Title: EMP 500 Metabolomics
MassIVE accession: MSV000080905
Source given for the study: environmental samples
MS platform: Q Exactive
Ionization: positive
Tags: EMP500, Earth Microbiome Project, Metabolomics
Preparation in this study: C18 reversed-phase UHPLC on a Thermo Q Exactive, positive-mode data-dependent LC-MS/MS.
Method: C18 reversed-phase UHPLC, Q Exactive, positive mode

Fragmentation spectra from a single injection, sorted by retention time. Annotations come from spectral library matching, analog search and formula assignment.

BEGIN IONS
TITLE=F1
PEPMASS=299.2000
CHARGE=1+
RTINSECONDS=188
67.055 13 C5H7+
81.070 19 C6H9+
87.044 38 C4H7O2+
89.060 57
91.054 14 C7H7+
93.070 8 C7H9+
95.086 7 C7H11+
105.070 24 C8H9+
117.070 14 C9H9+
119.086 16 C9H11+
129.070 25 C10H9+
131.086 21 C10H11+
133.086 30
143.085 20 C11H11+
145.101 18 C11H13+
147.080 7 C10H11O+
155.085 15 C12H11+
157.101 13 C12H13+
169.101 14 C13H13+
171.117 17 C13H15+
183.117 14 C14H15+
187.113 13 C13H15O+
197.132 15 C15H17+
239.180 13 C18H23+
263.179 8 C20H23+
281.189 32 C20H25O+
283.175 26
299.200 100 precursor
END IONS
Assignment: The ion is C20H27O2+. Confidence 1.00.

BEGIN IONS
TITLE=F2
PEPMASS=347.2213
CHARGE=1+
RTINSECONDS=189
67.055 47 C5H7+
69.070 44 C5H9+
81.070 55 C6H9+
91.054 37 C7H7+
93.070 46 C7H9+
95.086 31 C7H11+
105.070 41 C8H9+
113.060 75 C6H9O2+
117.070 48 C9H9+
119.086 37 C9H11+
129.070 36 C10H9+
131.071 68 C6H11O3+
131.086 55 C10H11+
133.102 49 C10H13+
143.086 34 C11H11+
145.101 41 C11H13+
155.086 30 C12H11+
157.101 53 C12H13+
159.117 100 C12H15+
171.117 67 C13H15+
185.133 32 C14H17+
213.165 35
227.180 58 C17H23+
237.164 57 C18H21+
255.175 79 C18H23O+
305.137 42
329.142 78
347.224 43 precursor
END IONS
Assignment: The ion is C21H31O4+. Confidence 1.00.

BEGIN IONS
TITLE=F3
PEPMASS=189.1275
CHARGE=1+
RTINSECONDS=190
56.965 2
79.054 2 C6H7+
86.096 1
88.953 2
91.054 8 C7H7+
105.070 11 C8H9+
107.060 2
107.085 2 C8H11+
117.070 1 C9H9+
119.086 8 C9H11+
121.965 2
123.080 1 C8H11O+
129.070 10 C10H9+
130.074 1
131.085 2 C10H11+
133.101 10 C10H13+
143.085 3 C11H11+
145.101 9 C11H13+
147.081 22 C10H11O+
147.117 9 C11H15+
148.086 2
149.024 2
156.093 3 C12H12+•
161.096 1 C11H13O+
161.132 3 C12H17+
171.117 24 C13H15+
189.128 100 precursor
END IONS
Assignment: The ion is C13H17O+. Confidence 1.00.

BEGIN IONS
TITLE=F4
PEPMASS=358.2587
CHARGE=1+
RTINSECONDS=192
67.055 38 C5H7+
69.070 30 C5H9+
71.049 84 C4H7O+
79.054 59 C6H7+
81.070 53 C6H9+
91.054 88 C7H7+
93.070 67 C7H9+
95.085 42 C7H11+
97.065 38 C6H9O+
105.070 44 C8H9+
107.085 57 C8H11+
113.060 31 C6H9O2+
117.070 33 C9H9+
119.086 44 C9H11+
121.101 60 C9H13+
123.080 30 C8H11O+
129.070 34 C10H9+
131.086 61 C10H11+
133.101 68 C10H13+
135.080 37 C9H11O+
147.117 33 C11H15+
153.091 37 C9H13O2+
157.101 73 C12H13+
159.117 37 C12H15+
161.096 39 C11H13O+
175.112 100 C12H15O+
193.122 35 C12H17O2+
273.184 55 C18H25O2+
END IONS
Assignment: C19H36NO5+; most likely C19H32O5 as [M+NH4]+. No structure assigned. Confidence 0.98.

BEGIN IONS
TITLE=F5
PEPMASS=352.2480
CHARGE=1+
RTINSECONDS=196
57.034 17 C3H5O+
67.055 19 C5H7+
79.054 27 C6H7+
81.070 47 C6H9+
91.054 19 C7H7+
93.070 30 C7H9+
95.086 40 C7H11+
105.069 21 C8H9+
107.049 16 C7H7O+
107.086 18 C8H11+
109.065 59 C7H9O+
117.070 29 C9H9+
119.086 25 C9H11+
121.065 15 C8H9O+
129.070 31 C10H9+
131.086 58 C10H11+
133.101 19 C10H13+
135.081 14 C9H11O+
145.101 21 C11H13+
147.117 17 C11H15+
149.096 25 C10H13O+
159.117 14 C12H15+
169.101 17 C13H13+
187.111 29 C13H15O+
197.133 17
205.123 100 C13H17O2+
223.133 44 C13H19O3+
271.169 17 C18H23O2+
END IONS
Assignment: C20H34NO4+; most likely C20H30O4 as [M+NH4]+. No structure assigned. Confidence 0.93.

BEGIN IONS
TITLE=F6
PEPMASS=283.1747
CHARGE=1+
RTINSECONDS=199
73.029 16
87.044 11 C4H7O2+
89.060 100 C4H9O2+
95.086 2
133.086 43 C6H13O3+
177.112 8 C8H17O4+
239.149 17 C10H23O6+
283.174 11 precursor
END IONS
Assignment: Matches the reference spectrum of Hexaethylene glycol. Formula C12H26O7, ion [M+H]+, structure OCCOCCOCCOCCOCCOCCO.

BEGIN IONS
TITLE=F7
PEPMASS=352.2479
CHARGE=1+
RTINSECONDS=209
55.055 12 C4H7+
67.055 17 C5H7+
69.070 9 C5H9+
79.054 17 C6H7+
81.070 22 C6H9+
91.054 19 C7H7+
93.070 58 C7H9+
95.049 9 C6H7O+
95.086 14 C7H11+
105.070 25 C8H9+
107.086 21 C8H11+
111.080 100 C7H11O+
117.070 12 C9H9+
119.086 23 C9H11+
129.070 17 C10H9+
131.086 10 C10H11+
133.101 12 C10H13+
139.075 58 C8H11O2+
143.086 14 C11H11+
145.101 20 C11H13+
147.080 11
147.117 37 C11H15+
157.086 10
161.133 16
171.117 26 C13H15+
189.127 34
207.138 60 C13H19O2+
299.200 9
END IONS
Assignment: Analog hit: 4-Epicommunic acid | C=CC(C)=CCC1C(=C)CCC2C(C)(C(=O)O)CCCC12C | [M+NH4]+ | delta +31.9898 | +O2. 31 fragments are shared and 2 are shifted. So [M+NH4]+ of C20H30O4. The link is tentative.

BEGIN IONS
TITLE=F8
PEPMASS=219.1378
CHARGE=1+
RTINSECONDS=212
55.055 8 C4H7+
56.966 7
67.055 31 C5H7+
69.070 6 C5H9+
79.055 15 C6H7+
81.070 9 C6H9+
87.044 60 C4H7O2+
91.054 92 C7H7+
93.070 23 C7H9+
95.086 8 C7H11+
105.070 38 C8H9+
117.070 49 C9H9+
119.086 42 C9H11+
129.070 8 C10H9+
131.086 58 C10H11+
135.081 7 C9H11O+
141.070 26 C11H9+
145.102 17 C11H13+
155.086 8 C12H11+
157.101 60 C12H13+
159.117 44 C12H15+
163.076 7 C10H11O2+
172.953 19
173.133 28 C13H17+
183.116 38 C14H15+
200.129 19
201.128 49 C14H17O+
219.138 100 precursor
END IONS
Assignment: The ion is C14H19O2+. Confidence 1.00.

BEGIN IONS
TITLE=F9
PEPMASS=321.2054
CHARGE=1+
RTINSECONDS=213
67.055 24 C5H7+
69.070 25 C5H9+
71.049 12 C4H7O+
79.054 35 C6H7+
81.070 90 C6H9+
91.054 44 C7H7+
93.070 49 C7H9+
105.070 33 C8H9+
107.049 84 C7H7O+
109.065 100 C7H9O+
117.070 27 C9H9+
119.085 35 C9H11+
121.065 18 C8H9O+
129.070 23 C10H9+
131.085 32 C10H11+
133.102 61 C10H13+
135.080 32 C9H11O+
147.080 21 C10H11O+
147.117 34 C11H15+
149.097 21 C10H13O+
157.101 27 C12H13+
161.096 22 C11H13O+
163.076 34 C10H11O2+
175.112 57 C12H15O+
203.106 13 C13H15O2+
207.138 25 C13H19O2+
303.194 19
321.205 29 precursor
END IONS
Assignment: The ion is C19H29O4+. Confidence 1.00.

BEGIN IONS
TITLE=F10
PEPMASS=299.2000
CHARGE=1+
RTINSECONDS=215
79.054 13 C6H7+
81.070 20 C6H9+
87.044 31 C4H7O2+
89.060 27
91.054 17 C7H7+
93.070 18 C7H9+
95.085 18 C7H11+
105.070 15 C8H9+
107.086 13 C8H11+
117.070 18 C9H9+
119.086 17 C9H11+
129.070 26 C10H9+
131.086 15 C10H11+
133.086 18
133.101 17 C10H13+
137.059 18 C8H9O2+
143.086 19 C11H11+
145.101 14 C11H13+
157.102 26 C12H13+
159.117 14 C12H15+
171.117 25 C13H15+
185.133 25 C14H17+
189.127 20 C13H17O+
197.133 19 C15H17+
263.180 17 C20H23+
267.159 14
281.190 28 C20H25O+
299.200 100 precursor
END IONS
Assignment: The ion is C20H27O2+. Confidence 1.00.

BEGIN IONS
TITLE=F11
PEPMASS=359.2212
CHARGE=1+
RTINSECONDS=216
67.055 51 C5H7+
71.050 24 C4H7O+
79.054 58 C6H7+
81.034 25 C5H5O+
81.070 100 C6H9+
91.054 51 C7H7+
93.070 59 C7H9+
95.049 26 C6H7O+
95.086 31 C7H11+
105.070 44 C8H9+
107.049 46 C7H7O+
107.086 34 C8H11+
109.065 98 C7H9O+
117.070 49 C9H9+
119.086 35 C9H11+
121.101 26 C9H13+
129.070 42 C10H9+
131.085 64 C10H11+
133.101 32 C10H13+
143.086 26 C11H11+
145.102 47 C11H13+
147.117 25 C11H15+
149.096 25 C10H13O+
155.085 26 C12H11+
169.101 31 C13H13+
171.117 30 C13H15+
341.210 32 C22H29O3+
359.221 64 precursor
END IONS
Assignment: C22H31O4+; most likely C22H30O4 as [M+H]+. No structure assigned. Confidence 0.89.
Candidates for C22H30O4 [M+H]+, with the chance of each: Canrenoic acid, CC12CCC(=O)C=C1C=CC1C2CCC2(C)C1CCC2(O)CCC(=O)O, p=19%; other, p=81%

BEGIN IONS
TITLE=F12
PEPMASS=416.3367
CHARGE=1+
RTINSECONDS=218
60.081 12 C3H10N+
67.055 3
73.029 9 C3H5O2+
81.070 4
85.029 100 C4H5O2+
89.060 17
93.070 2
119.085 5 C9H11+
133.086 9
144.102 3
339.254 7 C20H35O4+
371.224 3
416.337 63 precursor
END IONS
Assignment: Fragments are those of a acylcarnitine. Mass fits CAR 16:0;O, C23H45NO5, as [M+H]+. The places of the oxygens and of any double bond are not determined.

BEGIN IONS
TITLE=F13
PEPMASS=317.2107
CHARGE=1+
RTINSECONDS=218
67.055 29 C5H7+
69.070 33 C5H9+
79.055 32 C6H7+
81.070 42 C6H9+
91.054 32 C7H7+
93.070 42 C7H9+
95.086 23 C7H11+
105.070 42 C8H9+
107.086 22 C8H11+
117.070 37 C9H9+
119.085 29 C9H11+
129.070 27 C10H9+
131.085 57 C10H11+
133.101 24 C10H13+
137.060 48 C8H9O2+
143.085 39 C11H11+
145.101 37 C11H13+
147.081 24 C10H11O+
147.117 22 C11H15+
169.102 25 C13H13+
171.118 22 C13H15+
187.148 30 C14H19+
215.144 22 C15H19O+
249.149 24 C15H21O3+
267.158 56
281.190 26 C20H25O+
299.200 68 C20H27O2+
317.211 100 precursor
END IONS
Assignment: The ion is C20H29O3+. Confidence 1.00.
Candidates, with the chance of each: Prostaglandin J2, CCCCCC(O)C=CC1C(=O)C=CC1CC=CCCCC(=O)O as [M+H-H2O]+, p=14%; PGI2, CCCCCC(O)C=CC1C(O)CC2OC(=CCCCC(=O)O)CC21 as [M+H-2H2O]+, p=11%; CC(C)c1ccc2c(c1)C(O)CC1C(C)(C(=O)O)CCCC21C as [M+H]+, p=4%; other, p=71%

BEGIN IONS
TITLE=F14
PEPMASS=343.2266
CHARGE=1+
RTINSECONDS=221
60.081 11
67.055 7 C5H7+
79.054 11 C6H7+
81.070 10 C6H9+
85.029 100 C4H5O2+
87.044 9 C4H7O2+
89.060 18
91.054 12 C7H7+
93.070 15 C7H9+
95.085 11 C7H11+
105.070 16 C8H9+
107.086 10 C8H11+
117.070 16 C9H9+
119.086 11 C9H11+
129.070 13 C10H9+
131.086 21 C10H11+
133.086 12
143.086 13 C11H11+
145.101 11 C11H13+
147.117 18 C11H15+
155.085 9 C12H11+
157.102 10 C12H13+
169.101 8 C13H13+
171.117 11 C13H15+
285.205 7
307.205 7 C22H27O+
325.215 18 C22H29O2+
343.227 15 precursor
END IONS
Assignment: The ion is C22H31O3+. Confidence 1.00.
Candidates, with the chance of each: Iloprost, CC#CCC(C)C(O)C=CC1C(O)CC2CC(=CCCCC(=O)O)CC21 as [M+H-H2O]+, p=45%; CCC1OC1CC=CCC=CCC=CCC=CC=CC1CCC(=O)O1 as [M+H]+, p=23%; other, p=32%

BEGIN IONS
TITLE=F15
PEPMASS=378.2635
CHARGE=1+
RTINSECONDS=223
67.055 28 C5H7+
79.054 24 C6H7+
81.070 37 C6H9+
85.029 16 C4H5O2+
91.054 58 C7H7+
93.070 62 C7H9+
95.086 21 C7H11+
105.070 50 C8H9+
107.086 23 C8H11+
111.081 100 C7H11O+
117.070 35 C9H9+
119.086 80 C9H11+
129.070 36 C10H9+
131.086 39 C10H11+
133.101 18 C10H13+
141.070 25 C11H9+
143.086 22 C11H11+
145.101 28 C11H13+
147.081 55 C10H11O+
155.086 32 C12H11+
157.101 14 C12H13+
159.117 17 C12H15+
169.101 33 C13H13+
171.117 24 C13H15+
173.133 58 C13H17+
197.133 41 C15H17+
215.143 23 C15H19O+
233.153 19 C15H21O2+
END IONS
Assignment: The ion is C22H36NO4+. Confidence 1.00.

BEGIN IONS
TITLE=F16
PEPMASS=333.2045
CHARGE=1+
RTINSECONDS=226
67.055 23 C5H7+
79.054 32 C6H7+
81.070 27 C6H9+
85.029 18 C4H5O2+
91.054 31 C7H7+
93.070 34 C7H9+
95.049 17 C6H7O+
95.085 17 C7H11+
99.044 24
105.070 28 C8H9+
107.086 56 C8H11+
109.065 23 C7H9O+
111.044 26 C6H7O2+
117.070 19 C9H9+
119.086 33 C9H11+
129.070 15 C10H9+
131.086 25 C10H11+
133.065 16 C9H9O+
133.102 16 C10H13+
135.081 15 C9H11O+
143.085 16 C11H11+
145.101 27 C11H13+
147.081 61 C10H11O+
149.096 42 C10H13O+
163.076 22 C10H11O2+
165.091 39 C10H13O2+
315.195 26
333.205 100 precursor
END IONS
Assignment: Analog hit: 7-ethenyl-1,4a,7-trimethyl-6-oxo-2,3,4,8,8a,9,10,10a-octahydrophenanthrene-1-carboxylic acid | C=CC1(C)CC2CCC3C(C)(C(=O)O)CCCC3(C)C2=CC1=O | [M+H]+ | delta +15.9949 | +O. 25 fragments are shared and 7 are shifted. Likely C20H28O4, observed as [M+H]+. The scaffold is a hypothesis.

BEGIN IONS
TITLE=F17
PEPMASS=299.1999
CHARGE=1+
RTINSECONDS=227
67.055 9 C5H7+
81.070 11 C6H9+
87.044 25 C4H7O2+
89.060 41
91.054 10 C7H7+
95.085 11 C7H11+
105.070 13 C8H9+
117.070 12 C9H9+
119.085 12 C9H11+
129.070 25 C10H9+
131.085 12 C10H11+
133.086 24
133.101 12 C10H13+
143.086 16 C11H11+
145.101 12 C11H13+
155.085 9 C12H11+
157.101 18 C12H13+
163.112 9 C11H15O+
169.101 9 C13H13+
171.117 23 C13H15+
183.117 13 C14H15+
185.132 14 C14H17+
189.127 13 C13H17O+
197.133 18 C15H17+
263.180 19 C20H23+
281.189 22 C20H25O+
283.175 20
299.200 100 precursor
END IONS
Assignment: The ion is C20H27O2+. Confidence 1.00.

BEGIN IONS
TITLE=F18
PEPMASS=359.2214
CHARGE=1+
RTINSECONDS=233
57.034 17 C3H5O+
67.055 18 C5H7+
69.070 8 C5H9+
74.060 10
79.054 13 C6H7+
81.070 14 C6H9+
85.065 25 C5H9O+
91.054 17 C7H7+
93.070 17 C7H9+
95.049 36 C6H7O+
95.085 10 C7H11+
105.070 14 C8H9+
107.086 7 C8H11+
109.065 31 C7H9O+
113.060 100 C6H9O2+
117.070 21 C9H9+
119.086 11 C9H11+
123.081 7 C8H11O+
129.070 14 C10H9+
131.086 16 C10H11+
135.080 7 C9H11O+
141.070 7 C11H9+
143.086 9 C11H11+
145.102 8 C11H13+
155.086 7 C12H11+
169.101 10 C13H13+
171.117 10 C13H15+
359.221 37 precursor
END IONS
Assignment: The ion is C22H31O4+. Confidence 1.00.

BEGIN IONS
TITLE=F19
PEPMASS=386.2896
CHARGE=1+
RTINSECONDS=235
55.055 12 C4H7+
67.055 15 C5H7+
69.070 15 C5H9+
71.049 47 C4H7O+
79.054 24 C6H7+
81.070 36 C6H9+
87.044 30 C4H7O2+
91.054 26 C7H7+
93.070 43 C7H9+
95.049 14 C6H7O+
95.086 14 C7H11+
99.044 100 C5H7O2+
101.060 31 C5H9O2+
105.070 29 C8H9+
107.086 15 C8H11+
117.070 13 C9H9+
119.085 31 C9H11+
121.101 13 C9H13+
129.070 12 C10H9+
131.070 80 C6H11O3+
131.086 16 C10H11+
137.021 38
147.117 16 C11H15+
157.101 13 C12H13+
164.081 15
189.163 12 C14H21+
219.099 13
278.112 36
END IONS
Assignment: C21H40NO5+; most likely C21H36O5 as [M+NH4]+. No structure assigned. Confidence 0.91.

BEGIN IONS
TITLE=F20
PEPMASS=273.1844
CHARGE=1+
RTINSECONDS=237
67.055 29 C5H7+
79.054 35 C6H7+
81.070 20 C6H9+
91.054 44 C7H7+
93.070 45 C7H9+
95.086 24 C7H11+
105.070 45 C8H9+
107.086 14 C8H11+
117.070 51 C9H9+
119.086 37 C9H11+
129.070 22 C10H9+
131.086 59 C10H11+
133.101 29 C10H13+
143.086 21 C11H11+
145.101 36 C11H13+
147.117 14 C11H15+
157.101 29 C12H13+
159.117 40 C12H15+
161.132 17 C12H17+
169.101 13 C13H13+
171.117 27 C13H15+
173.133 28 C13H17+
175.112 16 C12H15O+
185.132 12 C14H17+
213.164 41 C16H21+
237.165 16 C18H21+
255.175 23 C18H23O+
273.185 100 precursor
END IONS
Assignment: The ion is C18H25O2+. Confidence 1.00.

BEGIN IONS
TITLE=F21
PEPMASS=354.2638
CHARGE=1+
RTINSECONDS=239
67.055 21 C5H7+
69.070 51 C5H9+
73.029 12 C3H5O2+
79.054 32 C6H7+
81.070 41 C6H9+
91.054 22 C7H7+
93.070 45 C7H9+
95.086 15 C7H11+
105.070 19 C8H9+
107.085 19 C8H11+
109.065 31 C7H9O+
117.070 16 C9H9+
119.086 20 C9H11+
121.101 14 C9H13+
131.086 14 C10H11+
135.117 17 C10H15+
137.060 100 C8H9O2+
145.101 20 C11H13+
147.080 21 C10H11O+
149.133 27 C11H17+
161.096 12 C11H13O+
163.112 15 C11H15O+
165.091 21 C10H13O2+
191.143 16 C13H19O+
217.159 15
283.205 19 C20H27O+
301.216 58 C20H29O2+
319.227 20 C20H31O3+
END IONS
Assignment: The ion is C20H36NO4+. Confidence 1.00.

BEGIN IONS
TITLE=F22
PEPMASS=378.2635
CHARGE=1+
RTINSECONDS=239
67.055 73 C5H7+
79.054 44 C6H7+
81.070 35 C6H9+
91.054 100 C7H7+
93.070 65 C7H9+
95.086 65 C7H11+
105.070 48 C8H9+
107.086 31 C8H11+
109.101 40 C8H13+
117.070 81 C9H9+
119.086 61 C9H11+
129.070 44 C10H9+
131.086 59 C10H11+
133.101 33 C10H13+
135.080 69 C9H11O+
137.096 25 C9H13O+
143.086 34 C11H11+
145.101 44 C11H13+
147.080 36 C10H11O+
147.117 61 C11H15+
169.101 40 C13H13+
171.117 35 C13H15+
173.096 26 C12H13O+
189.128 74 C13H17O+
191.107 23 C12H15O2+
197.096 22 C14H13O+
215.107 71
325.216 24 C22H29O2+
END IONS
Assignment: The ion is C22H36NO4+. Confidence 1.00.
